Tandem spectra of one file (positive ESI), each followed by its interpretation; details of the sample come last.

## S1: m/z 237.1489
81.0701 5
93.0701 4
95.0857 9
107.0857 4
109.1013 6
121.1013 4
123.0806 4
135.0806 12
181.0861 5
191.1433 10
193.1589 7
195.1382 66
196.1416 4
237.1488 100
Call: Ion formula C14H21O3+; adduct and structure open. It comes off at 3.7 min.
Annotated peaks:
- 237.1488 precursor
- 195.1382 C12H19O2+ (loss of C2H2O)
- 193.1589 C13H21O+ (loss of CO2)
- 191.1433 C13H19O+ (loss of CH2O2)
- 181.0861 C10H13O3+ (loss of C4H8)
- 135.0806 C9H11O+
- 123.0806 C8H11O+
- 121.1013 C9H13+
- 109.1013 C8H13+
- 107.0857 C8H11+
- 95.0857 C7H11+
- 93.0701 C7H9+
- 81.0701 C6H9+

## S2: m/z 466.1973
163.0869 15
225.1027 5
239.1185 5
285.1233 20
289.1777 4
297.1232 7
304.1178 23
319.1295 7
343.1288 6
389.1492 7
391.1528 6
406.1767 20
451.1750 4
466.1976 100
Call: Ion C25H28N3O6+, likely [M+H]+ of C25H27N3O6; structure open. Likely class: Tetrapyrroles and derivatives. It comes off at 3.8 min.
Possible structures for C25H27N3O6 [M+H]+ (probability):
- Uroerythrin, C=CC1=C(C)C(=O)N=C1C=c1[nH]c(=Cc2[nH]c(O)c(C)c2CCC(=O)O)c(CCC(=O)O)c1C, p=0.29
- C=CC1=C(C)C(=Cc2[nH]c(C=C3NC(=O)C(C)=C3CCC(=O)O)c(CCC(=O)O)c2C)NC1=O, p=0.25
- none of these, p=0.46
Annotated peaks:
- 466.1976 precursor
- 451.1750 C24H25N3O6+•
- 406.1767 C23H24N3O4+ (loss of C2H4O2)
- 389.1492 C23H21N2O4+ (loss of C2H7NO2)
- 343.1288 C18H19N2O5+
- 319.1295 C16H19N2O5+
- 304.1178 C16H18NO5+
- 297.1232 C17H17N2O3+
- 285.1233 C16H17N2O3+
- 239.1185 C15H15N2O+
- 225.1027 C14H13N2O+
- 163.0869 C9H11N2O+

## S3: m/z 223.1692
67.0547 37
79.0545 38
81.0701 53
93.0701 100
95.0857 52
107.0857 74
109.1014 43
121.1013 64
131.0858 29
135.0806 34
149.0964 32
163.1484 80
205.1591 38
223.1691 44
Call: Ion formula C14H23O2+; adduct and structure open. It comes off at 3.8 min.
Annotated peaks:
- 223.1691 precursor
- 205.1591 C14H21O+ (loss of H2O)
- 163.1484 C12H19+ (loss of C2H4O2)
- 149.0964 C10H13O+ (loss of C4H10O)
- 135.0806 C9H11O+ (loss of C5H12O)
- 121.1013 C9H13+
- 109.1014 C8H13+
- 107.0857 C8H11+
- 95.0857 C7H11+
- 93.0701 C7H9+
- 81.0701 C6H9+
- 79.0545 C6H7+
- 67.0547 C5H7+

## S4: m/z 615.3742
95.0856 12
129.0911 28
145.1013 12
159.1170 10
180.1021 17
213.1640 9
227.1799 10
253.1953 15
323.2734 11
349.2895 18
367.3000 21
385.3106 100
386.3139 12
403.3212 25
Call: Ion C32H55O11+, likely [M+H]+ of C32H54O11; structure open. Likely class: Steroids and steroid derivatives. It comes off at 3.8 min.
Annotated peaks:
- 403.3212 C26H43O3+
- 385.3106 C26H41O2+
- 323.2734 C24H35+
- 253.1953 C19H25+
- 227.1799 C17H23+
- 213.1640 C16H21+
- 159.1170 C12H15+
- 145.1013 C11H13+
- 129.0911 C7H13O2+
- 95.0856 C7H11+

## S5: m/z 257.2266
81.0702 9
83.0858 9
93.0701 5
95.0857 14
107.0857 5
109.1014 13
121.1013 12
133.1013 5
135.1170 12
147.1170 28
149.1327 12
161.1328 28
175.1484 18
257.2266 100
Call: Ion formula C19H29+; adduct and structure open. Likely class: Steroids and steroid derivatives. It comes off at 3.8 min.
Possible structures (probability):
- Androstane-3,17-diol, CC12CCC3C(CCC4CC(O)CCC43C)C1CCC2O as [M+H-2H2O]+, p=0.10
- CC12CCCC1C1CC=C3CC(O)CCC3(C)C1CC2 as [M+H-H2O]+, p=0.09
- CC12CCCC=C1CCC1C2CCC2(C)C(O)CCC12 as [M+H-H2O]+, p=0.09
- none of these, p=0.72
Annotated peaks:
- 257.2266 precursor
- 175.1484 C13H19+ (loss of C6H10)
- 161.1328 C12H17+ (loss of C7H12)
- 149.1327 C11H17+
- 147.1170 C11H15+
- 135.1170 C10H15+
- 133.1013 C10H13+
- 121.1013 C9H13+
- 109.1014 C8H13+
- 107.0857 C8H11+
- 95.0857 C7H11+
- 93.0701 C7H9+
- 83.0858 C6H11+
- 81.0702 C6H9+

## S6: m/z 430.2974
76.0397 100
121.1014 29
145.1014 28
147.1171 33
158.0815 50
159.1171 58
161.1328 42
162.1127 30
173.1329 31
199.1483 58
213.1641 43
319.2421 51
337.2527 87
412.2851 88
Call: Ion formula C26H40NO4+; adduct and structure open. Likely class: Steroids and steroid derivatives. It comes off at 3.8 min.
Annotated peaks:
- 412.2851 C26H38NO3+ (loss of H2O)
- 337.2527 C24H33O+ (loss of C2H7NO3)
- 319.2421 C24H31+
- 213.1641 C16H21+
- 199.1483 C15H19+
- 173.1329 C13H17+
- 162.1127 C7H16NO3+
- 161.1328 C12H17+
- 159.1171 C12H15+
- 158.0815 C7H12NO3+
- 147.1171 C11H15+
- 145.1014 C11H13+
- 121.1014 C9H13+
- 76.0397 C2H6NO2+

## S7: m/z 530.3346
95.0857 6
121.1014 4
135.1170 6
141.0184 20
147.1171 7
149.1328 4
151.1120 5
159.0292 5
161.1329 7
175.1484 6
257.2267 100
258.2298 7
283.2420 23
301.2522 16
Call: Ion C27H48NO9+, likely [M+NH4]+ of C27H44O9; structure open. Likely class: Steroids and steroid derivatives. It comes off at 3.8 min.
Possible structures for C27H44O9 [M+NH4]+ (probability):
- Pregnanetriol 3a-O-b-glucuronide, CC(O)C1(O)CCC2C3CCC4CC(OC5OC(C(=O)O)C(O)C(O)C5O)CCC4(C)C3CCC21C, p=0.36
- CC(O)C1CCC2C3CC(OC4OC(C(=O)O)C(O)C(O)C4O)C4CC(O)CCC4(C)C3CCC12C, p=0.07
- CC(O)C1CCC2C3CC(O)C4CC(OC5OC(C(=O)O)C(O)C(O)C5O)CCC4(C)C3CCC12C, p=0.06
- CC12CCC(O)CC1CCC1C2CCC2(C)C(C(CO)OC3OC(C(=O)O)C(O)C(O)C3O)CCC12, p=0.04
- none of these, p=0.47
Annotated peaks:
- 301.2522 C21H33O+
- 283.2420 C21H31+
- 257.2267 C19H29+
- 175.1484 C13H19+
- 161.1329 C12H17+
- 159.0292 C6H7O5+
- 151.1120 C10H15O+
- 149.1328 C11H17+
- 147.1171 C11H15+
- 141.0184 C6H5O4+
- 135.1170 C10H15+
- 95.0857 C7H11+

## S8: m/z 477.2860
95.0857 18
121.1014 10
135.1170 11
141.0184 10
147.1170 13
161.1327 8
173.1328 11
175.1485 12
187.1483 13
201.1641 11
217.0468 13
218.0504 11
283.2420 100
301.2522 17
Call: Tentative composition C27H41O7+. It comes off at 3.8 min.
Annotated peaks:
- 301.2522 C21H33O+
- 283.2420 C21H31+
- 201.1641 C15H21+
- 187.1483 C14H19+
- 175.1485 C13H19+
- 173.1328 C13H17+
- 161.1327 C12H17+
- 147.1170 C11H15+
- 141.0184 C6H5O4+
- 135.1170 C10H15+
- 121.1014 C9H13+
- 95.0857 C7H11+

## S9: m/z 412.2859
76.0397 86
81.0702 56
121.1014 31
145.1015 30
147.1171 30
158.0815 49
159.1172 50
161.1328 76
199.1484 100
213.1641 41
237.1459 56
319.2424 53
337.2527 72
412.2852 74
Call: Level 3: related to the [M+H-2H2O]+ ion of Glycoursodeoxycholic acid, CC(CCC(=O)NCC(=O)O)C1CCC2C3C(O)CC4CC(O)CCC4(C)C3CCC12C, with -H2 (-2.0157 Da). Ion formula C26H38NO3+. The link is tentative. May be an in-source fragment of S6. It comes off at 3.8 min.
Annotated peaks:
- 412.2852 precursor
- 337.2527 C24H33O+ (loss of C2H5NO2)
- 319.2424 C24H31+ (loss of C2H7NO3)
- 213.1641 C16H21+
- 199.1484 C15H19+
- 161.1328 C12H17+
- 159.1172 C12H15+
- 158.0815 C7H12NO3+
- 147.1171 C11H15+
- 145.1015 C11H13+
- 121.1014 C9H13+
- 81.0702 C6H9+
- 76.0397 C2H6NO2+

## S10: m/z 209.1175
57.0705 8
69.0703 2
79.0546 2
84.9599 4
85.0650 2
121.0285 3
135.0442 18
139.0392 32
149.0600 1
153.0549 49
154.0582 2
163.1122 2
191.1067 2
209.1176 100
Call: Ion formula C12H17O3+; adduct and structure open. It comes off at 3.8 min.
Annotated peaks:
- 209.1176 precursor
- 191.1067 C12H15O2+ (loss of H2O)
- 153.0549 C8H9O3+ (loss of C4H8)
- 139.0392 C7H7O3+ (loss of C5H10)
- 135.0442 C8H7O2+ (loss of C4H10O)
- 121.0285 C7H5O2+ (loss of C5H12O)
- 57.0705 C4H9+

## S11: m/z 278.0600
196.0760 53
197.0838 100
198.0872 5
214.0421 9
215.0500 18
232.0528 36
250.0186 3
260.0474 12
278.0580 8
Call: No annotation. It comes off at 3.8 min.

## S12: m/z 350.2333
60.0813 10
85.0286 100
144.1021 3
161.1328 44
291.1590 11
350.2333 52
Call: Ion formula C20H32NO4+; adduct and structure open. Likely class: Fatty Acyls. It comes off at 3.9 min.
Annotated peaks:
- 350.2333 precursor
- 291.1590 C17H23O4+ (loss of C3H9N)
- 161.1328 C12H17+
- 85.0286 C4H5O2+
- 60.0813 C3H10N+

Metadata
Organism: Homo sapiens
Instrument: Q Exactive
Preparation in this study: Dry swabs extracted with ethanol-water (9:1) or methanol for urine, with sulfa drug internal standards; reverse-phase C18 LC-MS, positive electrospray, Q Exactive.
Clinical group: healthy
Extract: methanol
Material: urine
Method: C18 positive ESI, Q Exactive
Data set: Amerindians UrbanizationGradient
Repository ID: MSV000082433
